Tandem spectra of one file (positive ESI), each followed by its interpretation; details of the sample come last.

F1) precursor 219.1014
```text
201.090 Th / 34 (C13H13O2+ loss of H2O)
189.090 Th / 23 (C12H13O2+ loss of CH2O)
186.068 Th / 44 (C12H10O2+•)
174.067 Th / 75 (C11H10O2+•)
173.060 Th / 34 (C11H9O2+ loss of C2H6O)
170.067 Th / 36
159.080 Th / 30 (C11H11O+ loss of C2H4O2)
158.071 Th / 73
157.065 Th / 63 (C11H9O+ loss of C2H6O2)
155.058 Th / 36
146.069 Th / 26
145.065 Th / 28 (C10H9O+ loss of C3H6O2)
144.056 Th / 38 (C10H8O+•)
141.069 Th / 45 (C11H9+ loss of C2H6O3)
131.049 Th / 100 (C9H7O+ loss of C4H8O2)
129.069 Th / 70 (C10H9+ loss of C3H6O3)
128.062 Th / 74 (C10H8+•)
127.054 Th / 31 (C10H7+ loss of C3H8O3)
117.066 Th / 27
116.061 Th / 64 (C9H8+•)
115.054 Th / 96 (C9H7+)
103.052 Th / 30
```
Composition C13H15O3+; not identified further. (p = 1.00). Retention time: 3.1 min.

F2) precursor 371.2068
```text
209.155 Th / 18
191.142 Th / 41 (C13H19O+)
165.129 Th / 28
149.135 Th / 26
138.098 Th / 26
137.096 Th / 81 (C9H13O+)
135.080 Th / 47 (C9H11O+)
134.104 Th / 17
133.100 Th / 100 (C10H13+)
123.076 Th / 26
122.103 Th / 24
122.072 Th / 30 (C8H10O+•)
121.101 Th / 52 (C9H13+)
120.057 Th / 15 (C8H8O+•)
117.071 Th / 14 (C9H9+)
115.055 Th / 16
109.101 Th / 21 (C8H13+)
109.062 Th / 15
107.085 Th / 64 (C8H11+)
105.070 Th / 19 (C8H9+)
95.086 Th / 18 (C7H11+)
91.052 Th / 20
```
Composition C19H31O7+; not identified further. (p = 0.98). Retention time: 3.3 min.

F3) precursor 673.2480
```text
343.102 Th / 3
325.093 Th / 5 (C15H17O8+)
313.093 Th / 5 (C14H17O8+)
295.083 Th / 3
287.131 Th / 2
285.111 Th / 3
255.101 Th / 3
199.064 Th / 5
183.052 Th / 3
182.051 Th / 10
181.050 Th / 100 (C9H9O4+)
177.089 Th / 3
169.049 Th / 6 (C8H9O4+)
155.072 Th / 2
153.054 Th / 5 (C8H9O3+)
152.042 Th / 5
151.039 Th / 49 (C8H7O3+)
140.048 Th / 8
137.060 Th / 5 (C8H9O2+)
131.048 Th / 2
125.059 Th / 3
115.053 Th / 3
```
Composition C34H41O14+; not identified further. (p = 0.97). Retention time: 3.7 min.

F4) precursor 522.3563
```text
519.323 Th / 11
505.373 Th / 5
504.349 Th / 7
377.235 Th / 5
365.137 Th / 7
282.176 Th / 7
273.225 Th / 5
188.032 Th / 5 (C3H11NO6P+)
185.073 Th / 8
184.072 Th / 100 (C5H15NO4P+)
166.066 Th / 13
151.112 Th / 6 (C10H15O+)
151.073 Th / 6
149.100 Th / 6
135.091 Th / 6
125.103 Th / 5
125.000 Th / 16 (C2H6O4P+)
95.084 Th / 6
86.903 Th / 5
85.922 Th / 6
72.022 Th / 5
68.098 Th / 6
```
Composition C26H53NO7P+; not identified further. (p = 0.98). Retention time: 5.7 min.

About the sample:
Species named by the depositors: Homo sapiens
Mass spectrometer: maXis
Study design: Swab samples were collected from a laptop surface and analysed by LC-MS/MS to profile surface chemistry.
Preparation in this study: Swabs of laptop surface extracted and analysed by LC-MS/MS on a Bruker maXis instrument.
Material: laptop surface swab
Setting: laptop surface
Study: laptop v3
